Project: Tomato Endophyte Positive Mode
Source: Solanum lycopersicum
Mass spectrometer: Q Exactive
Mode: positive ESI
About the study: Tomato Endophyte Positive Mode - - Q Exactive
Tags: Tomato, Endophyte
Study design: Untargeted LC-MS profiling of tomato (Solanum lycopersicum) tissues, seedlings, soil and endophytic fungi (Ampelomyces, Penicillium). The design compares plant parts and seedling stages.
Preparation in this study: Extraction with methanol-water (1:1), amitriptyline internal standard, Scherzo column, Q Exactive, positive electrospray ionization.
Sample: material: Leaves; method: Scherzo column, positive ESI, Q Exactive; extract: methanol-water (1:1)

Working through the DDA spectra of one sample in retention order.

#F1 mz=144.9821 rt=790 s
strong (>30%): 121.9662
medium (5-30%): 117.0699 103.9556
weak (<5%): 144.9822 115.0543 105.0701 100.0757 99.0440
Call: No annotation.

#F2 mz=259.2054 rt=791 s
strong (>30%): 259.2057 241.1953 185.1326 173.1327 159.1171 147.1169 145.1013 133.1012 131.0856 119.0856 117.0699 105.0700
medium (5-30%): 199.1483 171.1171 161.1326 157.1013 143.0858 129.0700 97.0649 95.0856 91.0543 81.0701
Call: Ion formula C18H27O+; adduct and structure open. Likely class: Fatty Acyls.
Peak formulas, by exact mass: 81.0701 = C6H9+ loss of C12H18O; 91.0543 = C7H7+ loss of C11H20O; 95.0856 = C7H11+ loss of C11H16O; 97.0649 = C6H9O+ loss of C12H18; 105.0700 = C8H9+ loss of C10H18O; 117.0699 = C9H9+ loss of C9H18O; 119.0856 = C9H11+ loss of C9H16O; 129.0700 = C10H9+ loss of C8H18O; 131.0856 = C10H11+ loss of C8H16O; 133.1012 = C10H13+ loss of C8H14O; 143.0858 = C11H11+ loss of C7H16O; 145.1013 = C11H13+ loss of C7H14O; 147.1169 = C11H15+ loss of C7H12O; 157.1013 = C12H13+ loss of C6H14O; 159.1171 = C12H15+ loss of C6H12O; 161.1326 = C12H17+ loss of C6H10O; 171.1171 = C13H15+ loss of C5H12O; 173.1327 = C13H17+ loss of C5H10O; 185.1326 = C14H17+ loss of C4H10O; 199.1483 = C15H19+ loss of C3H8O; 241.1953 = C18H25+ loss of H2O; 259.2057 = C18H27O+ precursor

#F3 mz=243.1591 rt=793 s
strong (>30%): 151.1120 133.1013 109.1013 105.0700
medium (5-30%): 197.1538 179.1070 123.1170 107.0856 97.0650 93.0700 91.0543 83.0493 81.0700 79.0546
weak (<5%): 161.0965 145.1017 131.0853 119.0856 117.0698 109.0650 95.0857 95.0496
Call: Ion C13H23O4+, likely [M+H]+ of C13H22O4; structure open.
Peak formulas, by exact mass: 79.0546 = C6H7+ loss of C7H16O4; 81.0700 = C6H9+ loss of C7H14O4; 83.0493 = C5H7O+ loss of C8H16O3; 91.0543 = C7H7+ loss of C6H16O4; 93.0700 = C7H9+ loss of C6H14O4; 97.0650 = C6H9O+ loss of C7H14O3; 105.0700 = C8H9+ loss of C5H14O4; 107.0856 = C8H11+ loss of C5H12O4; 109.1013 = C8H13+ loss of C5H10O4; 119.0856 = C9H11+ loss of C4H12O4; 123.1170 = C9H15+ loss of C4H8O4; 133.1013 = C10H13+ loss of C3H10O4; 151.1120 = C10H15O+ loss of C3H8O3; 161.0965 = C11H13O+ loss of C2H10O3; 179.1070 = C11H15O2+ loss of C2H8O2; 197.1538 = C12H21O2+ loss of CH2O2

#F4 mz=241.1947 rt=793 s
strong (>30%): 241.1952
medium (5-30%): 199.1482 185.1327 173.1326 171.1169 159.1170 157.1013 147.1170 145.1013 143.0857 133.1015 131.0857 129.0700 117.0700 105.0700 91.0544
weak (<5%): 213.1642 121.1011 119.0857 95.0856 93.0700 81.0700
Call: Ion formula C18H25+; adduct and structure open. Co-elutes with F2, which gives this ion as a fragment: possibly formed in the source.
Peak formulas, by exact mass: 81.0700 = C6H9+ loss of C12H16; 91.0544 = C7H7+ loss of C11H18; 93.0700 = C7H9+ loss of C11H16; 95.0856 = C7H11+ loss of C11H14; 105.0700 = C8H9+ loss of C10H16; 117.0700 = C9H9+ loss of C9H16; 119.0857 = C9H11+ loss of C9H14; 121.1011 = C9H13+ loss of C9H12; 129.0700 = C10H9+ loss of C8H16; 131.0857 = C10H11+ loss of C8H14; 133.1015 = C10H13+ loss of C8H12; 143.0857 = C11H11+ loss of C7H14; 145.1013 = C11H13+ loss of C7H12; 147.1170 = C11H15+ loss of C7H10; 157.1013 = C12H13+ loss of C6H12; 159.1170 = C12H15+ loss of C6H10; 171.1169 = C13H15+ loss of C5H10; 173.1326 = C13H17+ loss of C5H8; 185.1327 = C14H17+ loss of C4H8; 199.1482 = C15H19+ loss of C3H6; 213.1642 = C16H21+ loss of C2H4; 241.1952 = C18H25+ precursor

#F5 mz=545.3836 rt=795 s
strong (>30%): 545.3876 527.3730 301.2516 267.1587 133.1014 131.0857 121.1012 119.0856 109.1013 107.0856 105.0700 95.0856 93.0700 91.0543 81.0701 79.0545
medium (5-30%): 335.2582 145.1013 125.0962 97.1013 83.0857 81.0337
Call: Unknown.

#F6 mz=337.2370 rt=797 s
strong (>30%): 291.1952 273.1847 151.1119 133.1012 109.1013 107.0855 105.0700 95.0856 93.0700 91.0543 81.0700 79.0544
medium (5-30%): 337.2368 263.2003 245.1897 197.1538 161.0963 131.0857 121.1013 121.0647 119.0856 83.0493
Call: Ion formula C20H33O4+; adduct and structure open.
Peak formulas, by exact mass: 79.0544 = C6H7+; 81.0700 = C6H9+; 83.0493 = C5H7O+; 91.0543 = C7H7+; 93.0700 = C7H9+; 95.0856 = C7H11+; 105.0700 = C8H9+; 107.0855 = C8H11+; 109.1013 = C8H13+; 119.0856 = C9H11+; 121.0647 = C8H9O+; 121.1013 = C9H13+; 131.0857 = C10H11+; 133.1012 = C10H13+; 151.1119 = C10H15O+ loss of C10H18O3; 161.0963 = C11H13O+ loss of C9H20O3; 197.1538 = C12H21O2+ loss of C8H12O2; 245.1897 = C17H25O+ loss of C3H8O3; 263.2003 = C17H27O2+ loss of C3H6O2; 273.1847 = C18H25O2+ loss of C2H8O2; 291.1952 = C18H27O3+ loss of C2H6O; 337.2368 = C20H33O4+ precursor

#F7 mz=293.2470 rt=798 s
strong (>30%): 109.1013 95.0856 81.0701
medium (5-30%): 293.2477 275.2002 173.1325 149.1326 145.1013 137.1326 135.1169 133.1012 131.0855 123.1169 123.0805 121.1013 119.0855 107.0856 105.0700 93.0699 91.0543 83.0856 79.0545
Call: Ion C19H33O2+, likely [M+H]+ of C19H32O2; structure open.
Peak formulas, by exact mass: 79.0545 = C6H7+; 81.0701 = C6H9+; 83.0856 = C6H11+; 91.0543 = C7H7+; 93.0699 = C7H9+; 95.0856 = C7H11+ loss of C12H22O2; 105.0700 = C8H9+ loss of C11H24O2; 107.0856 = C8H11+ loss of C11H22O2; 109.1013 = C8H13+ loss of C11H20O2; 119.0855 = C9H11+ loss of C10H22O2; 121.1013 = C9H13+ loss of C10H20O2; 123.0805 = C8H11O+ loss of C11H22O; 123.1169 = C9H15+ loss of C10H18O2; 131.0855 = C10H11+ loss of C9H22O2; 133.1012 = C10H13+ loss of C9H20O2; 135.1169 = C10H15+ loss of C9H18O2; 137.1326 = C10H17+ loss of C9H16O2; 145.1013 = C11H13+ loss of C8H20O2; 149.1326 = C11H17+ loss of C8H16O2; 293.2477 = C19H33O2+ precursor

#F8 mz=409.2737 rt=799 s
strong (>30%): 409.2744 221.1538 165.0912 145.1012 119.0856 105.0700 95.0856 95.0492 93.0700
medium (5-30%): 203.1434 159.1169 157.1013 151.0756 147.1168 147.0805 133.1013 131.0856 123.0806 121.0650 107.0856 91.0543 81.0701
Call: Ion formula C27H37O3+; adduct and structure open.
Peak formulas, by exact mass: 81.0701 = C6H9+; 91.0543 = C7H7+; 93.0700 = C7H9+; 95.0492 = C6H7O+; 95.0856 = C7H11+; 105.0700 = C8H9+; 107.0856 = C8H11+; 119.0856 = C9H11+; 121.0650 = C8H9O+; 123.0806 = C8H11O+; 131.0856 = C10H11+; 133.1013 = C10H13+; 145.1012 = C11H13+; 147.0805 = C10H11O+; 147.1168 = C11H15+; 151.0756 = C9H11O2+; 157.1013 = C12H13+; 159.1169 = C12H15+; 165.0912 = C10H13O2+; 203.1434 = C14H19O+; 221.1538 = C14H21O2+ loss of C13H16O; 409.2744 = C27H37O3+ precursor

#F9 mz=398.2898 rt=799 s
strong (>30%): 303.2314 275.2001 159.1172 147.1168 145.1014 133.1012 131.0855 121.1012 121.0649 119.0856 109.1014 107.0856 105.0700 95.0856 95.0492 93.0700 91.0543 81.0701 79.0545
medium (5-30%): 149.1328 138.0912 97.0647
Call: Ion formula C22H40NO5+; adduct and structure open.
Peak formulas, by exact mass: 79.0545 = C6H7+; 81.0701 = C6H9+; 91.0543 = C7H7+; 93.0700 = C7H9+; 95.0492 = C6H7O+; 95.0856 = C7H11+; 97.0647 = C6H9O+; 105.0700 = C8H9+; 107.0856 = C8H11+; 109.1014 = C8H13+; 119.0856 = C9H11+; 121.0649 = C8H9O+; 121.1012 = C9H13+; 131.0855 = C10H11+; 133.1012 = C10H13+; 145.1014 = C11H13+; 147.1168 = C11H15+; 149.1328 = C11H17+; 159.1172 = C12H15+; 303.2314 = C20H31O2+ loss of C2H9NO3

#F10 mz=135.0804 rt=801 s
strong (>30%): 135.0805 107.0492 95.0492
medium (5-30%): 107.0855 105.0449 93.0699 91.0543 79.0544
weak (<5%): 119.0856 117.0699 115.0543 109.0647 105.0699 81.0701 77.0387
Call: Ion formula C9H11O+; adduct and structure open. Likely class: Phenol ethers.
Peak formulas, by exact mass: 79.0544 = C6H7+ loss of C3H4O; 91.0543 = C7H7+ loss of C2H4O; 93.0699 = C7H9+ loss of C2H2O; 95.0492 = C6H7O+ loss of C3H4; 107.0492 = C7H7O+ loss of C2H4; 107.0855 = C8H11+ loss of CO; 135.0805 = C9H11O+ precursor

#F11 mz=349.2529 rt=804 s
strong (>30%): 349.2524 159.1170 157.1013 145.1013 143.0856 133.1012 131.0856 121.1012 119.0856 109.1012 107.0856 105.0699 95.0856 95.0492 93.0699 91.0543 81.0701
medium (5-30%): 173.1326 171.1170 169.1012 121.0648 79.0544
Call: Ion formula C25H33O+; adduct and structure open.
Peak formulas, by exact mass: 79.0544 = C6H7+; 81.0701 = C6H9+; 91.0543 = C7H7+; 93.0699 = C7H9+; 95.0492 = C6H7O+; 95.0856 = C7H11+; 105.0699 = C8H9+; 107.0856 = C8H11+; 109.1012 = C8H13+; 119.0856 = C9H11+; 121.0648 = C8H9O+; 121.1012 = C9H13+; 131.0856 = C10H11+; 133.1012 = C10H13+; 143.0856 = C11H11+; 145.1013 = C11H13+; 157.1013 = C12H13+ loss of C13H20O; 159.1170 = C12H15+ loss of C13H18O; 169.1012 = C13H13+ loss of C12H20O; 171.1170 = C13H15+ loss of C12H18O; 173.1326 = C13H17+ loss of C12H16O; 349.2524 = C25H33O+ precursor
Chance of each structure: 0.09 CC(C=O)=CC=CC=C(C)C=CC=C(C)C=CC1C(C)=CC(O)CC1(C)C as [M+H-H2O]+; 0.04 CC(C=O)=CC=CC=C(C)C=CC=C(C)C=CC1C(C)=CC=CC1(C)C as [M+H]+ (in silico); 0.03 CC(C)=CC=CC(C)=CC=CC(C)=CC=CC=C(C)C=CC=C(C)C=O as [M+H]+ (in silico); 0.84 none of these

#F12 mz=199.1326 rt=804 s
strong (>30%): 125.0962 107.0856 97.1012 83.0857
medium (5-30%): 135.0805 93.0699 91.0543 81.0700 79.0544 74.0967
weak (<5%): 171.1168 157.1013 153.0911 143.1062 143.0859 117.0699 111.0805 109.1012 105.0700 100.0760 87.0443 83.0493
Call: Ion formula C11H19O3+; adduct and structure open.
Peak formulas, by exact mass: 79.0544 = C6H7+ loss of C5H12O3; 81.0700 = C6H9+ loss of C5H10O3; 83.0493 = C5H7O+ loss of C6H12O2; 83.0857 = C6H11+ loss of C5H8O3; 91.0543 = C7H7+ loss of C4H12O3; 93.0699 = C7H9+ loss of C4H10O3; 97.1012 = C7H13+ loss of C4H6O3; 107.0856 = C8H11+ loss of C3H8O3; 111.0805 = C7H11O+ loss of C4H8O2; 125.0962 = C8H13O+ loss of C3H6O2; 135.0805 = C9H11O+ loss of C2H8O2
Chance of each structure for C11H20O4 [M+H-H2O]+: 0.16 azelaic acid monoethyl ester, CCOC(=O)CCCCCCCC(=O)O; 0.84 none of these

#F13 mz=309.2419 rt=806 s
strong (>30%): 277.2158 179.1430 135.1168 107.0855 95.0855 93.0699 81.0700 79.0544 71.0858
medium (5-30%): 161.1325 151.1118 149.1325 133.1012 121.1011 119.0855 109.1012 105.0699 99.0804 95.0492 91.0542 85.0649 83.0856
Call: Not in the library, but it fragments like FA 18:3;O offset by +14.0157 = +CH2. That gives C19H32O3 ([M+H]+). Reads as one more CH2 (methylated form or homolog). The scaffold is a hypothesis.
Peak formulas, by exact mass: 71.0858 = C5H11+; 79.0544 = C6H7+; 81.0700 = C6H9+; 83.0856 = C6H11+; 91.0542 = C7H7+; 93.0699 = C7H9+; 95.0492 = C6H7O+; 95.0855 = C7H11+; 99.0804 = C6H11O+; 105.0699 = C8H9+; 107.0855 = C8H11+; 109.1012 = C8H13+; 119.0855 = C9H11+ loss of C10H22O3; 121.1011 = C9H13+ loss of C10H20O3; 133.1012 = C10H13+ loss of C9H20O3; 135.1168 = C10H15+ loss of C9H18O3; 149.1325 = C11H17+ loss of C8H16O3; 151.1118 = C10H15O+ loss of C9H18O2; 161.1325 = C12H17+ loss of C7H16O3; 179.1430 = C12H19O+ loss of C7H14O2; 277.2158 = C18H29O2+ loss of CH4O

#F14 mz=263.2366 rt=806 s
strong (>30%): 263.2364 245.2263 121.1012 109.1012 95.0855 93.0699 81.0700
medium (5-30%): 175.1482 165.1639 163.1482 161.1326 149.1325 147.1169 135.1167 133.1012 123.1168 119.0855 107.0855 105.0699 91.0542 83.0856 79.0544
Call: Ion formula C18H31O+; adduct and structure open.
Peak formulas, by exact mass: 79.0544 = C6H7+ loss of C12H24O; 81.0700 = C6H9+ loss of C12H22O; 83.0856 = C6H11+ loss of C12H20O; 91.0542 = C7H7+ loss of C11H24O; 93.0699 = C7H9+ loss of C11H22O; 95.0855 = C7H11+ loss of C11H20O; 105.0699 = C8H9+ loss of C10H22O; 107.0855 = C8H11+ loss of C10H20O; 109.1012 = C8H13+ loss of C10H18O; 119.0855 = C9H11+ loss of C9H20O; 121.1012 = C9H13+ loss of C9H18O; 123.1168 = C9H15+ loss of C9H16O; 133.1012 = C10H13+ loss of C8H18O; 135.1167 = C10H15+ loss of C8H16O; 147.1169 = C11H15+ loss of C7H16O; 149.1325 = C11H17+ loss of C7H14O; 161.1326 = C12H17+ loss of C6H14O; 163.1482 = C12H19+ loss of C6H12O; 165.1639 = C12H21+ loss of C6H10O; 175.1482 = C13H19+ loss of C5H12O; 245.2263 = C18H29+ loss of H2O; 263.2364 = C18H31O+ precursor

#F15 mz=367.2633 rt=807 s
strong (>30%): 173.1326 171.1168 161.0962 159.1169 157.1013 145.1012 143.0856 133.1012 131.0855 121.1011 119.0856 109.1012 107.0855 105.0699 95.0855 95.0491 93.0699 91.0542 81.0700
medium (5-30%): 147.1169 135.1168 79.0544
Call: Ion formula C25H35O2+; adduct and structure open.
Peak formulas, by exact mass: 79.0544 = C6H7+; 81.0700 = C6H9+; 91.0542 = C7H7+; 93.0699 = C7H9+; 95.0491 = C6H7O+; 95.0855 = C7H11+; 105.0699 = C8H9+; 107.0855 = C8H11+; 109.1012 = C8H13+; 119.0856 = C9H11+; 121.1011 = C9H13+; 131.0855 = C10H11+; 133.1012 = C10H13+; 135.1168 = C10H15+; 143.0856 = C11H11+; 145.1012 = C11H13+; 147.1169 = C11H15+; 157.1013 = C12H13+; 159.1169 = C12H15+; 161.0962 = C11H13O+; 171.1168 = C13H15+ loss of C12H20O2; 173.1326 = C13H17+ loss of C12H18O2
Chance of each structure: 0.19 CC(C=O)=CC=CC=C(C)C=CC=C(C)C=CC1C(C)=CC(O)CC1(C)C as [M+H]+; 0.08 CC(C=O)=CC=CC=C(C)C=CC=C(C)C=CC1(O)C(C)(C)CCCC1(C)O as [M+H-H2O]+; 0.73 none of these

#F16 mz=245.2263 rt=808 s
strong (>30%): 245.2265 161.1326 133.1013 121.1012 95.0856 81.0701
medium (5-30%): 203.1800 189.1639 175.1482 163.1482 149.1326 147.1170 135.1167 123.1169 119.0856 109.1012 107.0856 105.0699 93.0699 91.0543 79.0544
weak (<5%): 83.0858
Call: Ion formula C18H29+; adduct and structure open.
Peak formulas, by exact mass: 79.0544 = C6H7+ loss of C12H22; 81.0701 = C6H9+ loss of C12H20; 83.0858 = C6H11+ loss of C12H18; 91.0543 = C7H7+ loss of C11H22; 93.0699 = C7H9+ loss of C11H20; 95.0856 = C7H11+ loss of C11H18; 105.0699 = C8H9+ loss of C10H20; 107.0856 = C8H11+ loss of C10H18; 109.1012 = C8H13+ loss of C10H16; 119.0856 = C9H11+ loss of C9H18; 121.1012 = C9H13+ loss of C9H16; 123.1169 = C9H15+ loss of C9H14; 133.1013 = C10H13+ loss of C8H16; 135.1167 = C10H15+ loss of C8H14; 147.1170 = C11H15+ loss of C7H14; 149.1326 = C11H17+ loss of C7H12; 161.1326 = C12H17+ loss of C6H12; 163.1482 = C12H19+ loss of C6H10; 175.1482 = C13H19+ loss of C5H10; 189.1639 = C14H21+ loss of C4H8; 203.1800 = C15H23+ loss of C3H6; 245.2265 = C18H29+ precursor

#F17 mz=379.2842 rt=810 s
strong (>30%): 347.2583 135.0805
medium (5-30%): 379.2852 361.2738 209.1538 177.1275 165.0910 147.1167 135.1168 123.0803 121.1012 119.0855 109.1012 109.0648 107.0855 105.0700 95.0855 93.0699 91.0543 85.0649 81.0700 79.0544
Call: Ion formula C23H39O4+; adduct and structure open.
Peak formulas, by exact mass: 79.0544 = C6H7+; 81.0700 = C6H9+; 85.0649 = C5H9O+; 91.0543 = C7H7+; 93.0699 = C7H9+; 95.0855 = C7H11+; 105.0700 = C8H9+; 107.0855 = C8H11+; 109.0648 = C7H9O+; 109.1012 = C8H13+; 119.0855 = C9H11+; 121.1012 = C9H13+; 123.0803 = C8H11O+; 135.0805 = C9H11O+; 135.1168 = C10H15+; 147.1167 = C11H15+; 165.0910 = C10H13O2+; 177.1275 = C12H17O+; 209.1538 = C13H21O2+ loss of C10H18O2; 347.2583 = C22H35O3+ loss of CH4O; 361.2738 = C23H37O3+ loss of H2O; 379.2852 = C23H39O4+ precursor

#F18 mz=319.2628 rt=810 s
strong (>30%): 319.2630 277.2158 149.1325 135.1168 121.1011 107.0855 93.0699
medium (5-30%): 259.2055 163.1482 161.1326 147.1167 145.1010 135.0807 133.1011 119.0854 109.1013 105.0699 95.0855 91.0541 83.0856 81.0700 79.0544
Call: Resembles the [M+H-H2O]+ spectrum of FA 18:3;O (m/z 277.2162); the precursor differs by +C3H6. Ion formula C21H35O2+. Likely change: C3H6 more (longer chain). The link is tentative.
Peak formulas, by exact mass: 79.0544 = C6H7+; 81.0700 = C6H9+; 83.0856 = C6H11+; 91.0541 = C7H7+; 93.0699 = C7H9+; 95.0855 = C7H11+; 105.0699 = C8H9+; 107.0855 = C8H11+; 109.1013 = C8H13+; 119.0854 = C9H11+; 121.1011 = C9H13+ loss of C12H22O2; 133.1011 = C10H13+ loss of C11H22O2; 135.1168 = C10H15+ loss of C11H20O2; 145.1010 = C11H13+ loss of C10H22O2; 147.1167 = C11H15+ loss of C10H20O2; 149.1325 = C11H17+ loss of C10H18O2; 161.1326 = C12H17+ loss of C9H18O2; 163.1482 = C12H19+ loss of C9H16O2; 259.2055 = C18H27O+ loss of C3H8O; 277.2158 = C18H29O2+ loss of C3H6; 319.2630 = C21H35O2+ precursor

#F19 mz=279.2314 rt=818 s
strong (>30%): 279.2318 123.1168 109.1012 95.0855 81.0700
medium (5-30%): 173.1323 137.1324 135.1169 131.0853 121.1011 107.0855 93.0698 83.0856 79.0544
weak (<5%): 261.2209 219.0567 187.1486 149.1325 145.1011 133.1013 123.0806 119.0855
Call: FA 18:3, C18H30O2, [M+H]+ (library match). Double-bond position and branching are not determined.
Peak formulas, by exact mass: 79.0544 = C6H7+; 81.0700 = C6H9+ loss of C12H22O2; 83.0856 = C6H11+ loss of C12H20O2; 93.0698 = C7H9+ loss of C11H22O2; 95.0855 = C7H11+ loss of C11H20O2; 107.0855 = C8H11+ loss of C10H20O2; 109.1012 = C8H13+ loss of C10H18O2; 119.0855 = C9H11+ loss of C9H20O2; 121.1011 = C9H13+ loss of C9H18O2; 123.0806 = C8H11O+ loss of C10H20O; 123.1168 = C9H15+ loss of C9H16O2; 131.0853 = C10H11+ loss of C8H20O2; 133.1013 = C10H13+ loss of C8H18O2; 135.1169 = C10H15+ loss of C8H16O2; 137.1324 = C10H17+ loss of C8H14O2; 145.1011 = C11H13+ loss of C7H18O2; 149.1325 = C11H17+ loss of C7H14O2; 261.2209 = C18H29O+ loss of H2O; 279.2318 = C18H31O2+ precursor

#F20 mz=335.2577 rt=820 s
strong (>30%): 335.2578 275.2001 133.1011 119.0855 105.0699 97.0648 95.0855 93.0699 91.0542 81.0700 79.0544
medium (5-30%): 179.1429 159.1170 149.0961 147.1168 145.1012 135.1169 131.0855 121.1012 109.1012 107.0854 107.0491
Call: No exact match. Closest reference: FA 18:2;O3 ([M+H-2H2O]+ 293.2111), shifted by +42.0470 (+C3H6). Ion formula C21H35O3+. Reads as C3H6 more (longer chain). The link is tentative.
Peak formulas, by exact mass: 79.0544 = C6H7+; 81.0700 = C6H9+; 91.0542 = C7H7+; 93.0699 = C7H9+; 95.0855 = C7H11+; 97.0648 = C6H9O+; 105.0699 = C8H9+; 107.0491 = C7H7O+; 107.0854 = C8H11+; 109.1012 = C8H13+; 119.0855 = C9H11+; 121.1012 = C9H13+; 131.0855 = C10H11+; 133.1011 = C10H13+; 135.1169 = C10H15+; 145.1012 = C11H13+ loss of C10H22O3; 147.1168 = C11H15+ loss of C10H20O3; 149.0961 = C10H13O+ loss of C11H22O2; 159.1170 = C12H15+ loss of C9H20O3; 179.1429 = C12H19O+ loss of C9H16O2; 275.2001 = C18H27O2+ loss of C3H8O; 335.2578 = C21H35O3+ precursor

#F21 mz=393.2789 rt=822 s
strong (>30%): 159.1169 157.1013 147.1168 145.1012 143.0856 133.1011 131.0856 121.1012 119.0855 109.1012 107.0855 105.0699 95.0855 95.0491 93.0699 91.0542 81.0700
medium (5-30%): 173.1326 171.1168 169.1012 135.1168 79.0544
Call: Ion C27H37O2+, likely [M+H]+ of C27H36O2; structure open.
Peak formulas, by exact mass: 79.0544 = C6H7+; 81.0700 = C6H9+; 91.0542 = C7H7+; 93.0699 = C7H9+; 95.0491 = C6H7O+; 95.0855 = C7H11+; 105.0699 = C8H9+; 107.0855 = C8H11+; 109.1012 = C8H13+; 119.0855 = C9H11+; 121.1012 = C9H13+; 131.0856 = C10H11+; 133.1011 = C10H13+; 135.1168 = C10H15+; 143.0856 = C11H11+; 145.1012 = C11H13+; 147.1168 = C11H15+; 157.1013 = C12H13+; 159.1169 = C12H15+; 169.1012 = C13H13+; 171.1168 = C13H15+; 173.1326 = C13H17+
Chance of each structure for C27H36O2 [M+H]+: 0.37 3-hydroxy-10'-apo-alpha-carotenal, CC(C=CC=O)=CC=CC=C(C)C=CC=C(C)C=CC1C(C)=CC(O)CC1(C)C; 0.63 none of these

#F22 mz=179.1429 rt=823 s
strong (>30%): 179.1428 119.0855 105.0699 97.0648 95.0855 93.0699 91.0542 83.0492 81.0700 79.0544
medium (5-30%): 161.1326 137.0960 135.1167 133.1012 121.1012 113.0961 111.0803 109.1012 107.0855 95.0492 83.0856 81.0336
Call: Ion formula C12H19O+; adduct and structure open.
Peak formulas, by exact mass: 79.0544 = C6H7+ loss of C6H12O; 81.0336 = C5H5O+ loss of C7H14; 81.0700 = C6H9+ loss of C6H10O; 83.0492 = C5H7O+ loss of C7H12; 83.0856 = C6H11+ loss of C6H8O; 91.0542 = C7H7+ loss of C5H12O; 93.0699 = C7H9+ loss of C5H10O; 95.0492 = C6H7O+ loss of C6H12; 95.0855 = C7H11+ loss of C5H8O; 97.0648 = C6H9O+ loss of C6H10; 105.0699 = C8H9+ loss of C4H10O; 107.0855 = C8H11+ loss of C4H8O; 109.1012 = C8H13+ loss of C4H6O; 111.0803 = C7H11O+ loss of C5H8; 113.0961 = C7H13O+ loss of C5H6; 119.0855 = C9H11+ loss of C3H8O; 121.1012 = C9H13+ loss of C3H6O; 133.1012 = C10H13+ loss of C2H6O; 135.1167 = C10H15+ loss of C2H4O; 137.0960 = C9H13O+ loss of C3H6; 161.1326 = C12H17+ loss of H2O; 179.1428 = C12H19O+ precursor

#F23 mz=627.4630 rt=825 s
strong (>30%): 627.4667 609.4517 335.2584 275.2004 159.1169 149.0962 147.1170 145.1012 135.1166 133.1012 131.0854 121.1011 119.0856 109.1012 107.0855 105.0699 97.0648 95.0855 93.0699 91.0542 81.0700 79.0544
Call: No annotation.

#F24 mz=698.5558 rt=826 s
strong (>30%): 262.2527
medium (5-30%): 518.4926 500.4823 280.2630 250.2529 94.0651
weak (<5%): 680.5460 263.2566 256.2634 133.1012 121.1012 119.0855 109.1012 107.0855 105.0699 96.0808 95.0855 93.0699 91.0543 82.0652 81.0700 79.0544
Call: Ion C40H76NO8+, likely [M+H]+ of C40H75NO8; structure open.
Peak formulas, by exact mass: 81.0700 = C6H9+; 93.0699 = C7H9+; 94.0651 = C6H8N+; 95.0855 = C7H11+; 250.2529 = C17H32N+; 262.2527 = C18H32N+; 280.2630 = C18H34NO+; 500.4823 = C34H62NO+ loss of C6H14O7; 518.4926 = C34H64NO2+ loss of C6H12O6; 680.5460 = C40H74NO7+ loss of H2O

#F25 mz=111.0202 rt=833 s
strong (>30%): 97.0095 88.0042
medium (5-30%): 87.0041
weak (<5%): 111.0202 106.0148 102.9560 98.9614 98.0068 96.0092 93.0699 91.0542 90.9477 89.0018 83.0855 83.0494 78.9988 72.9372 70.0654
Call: No confident match or formula.
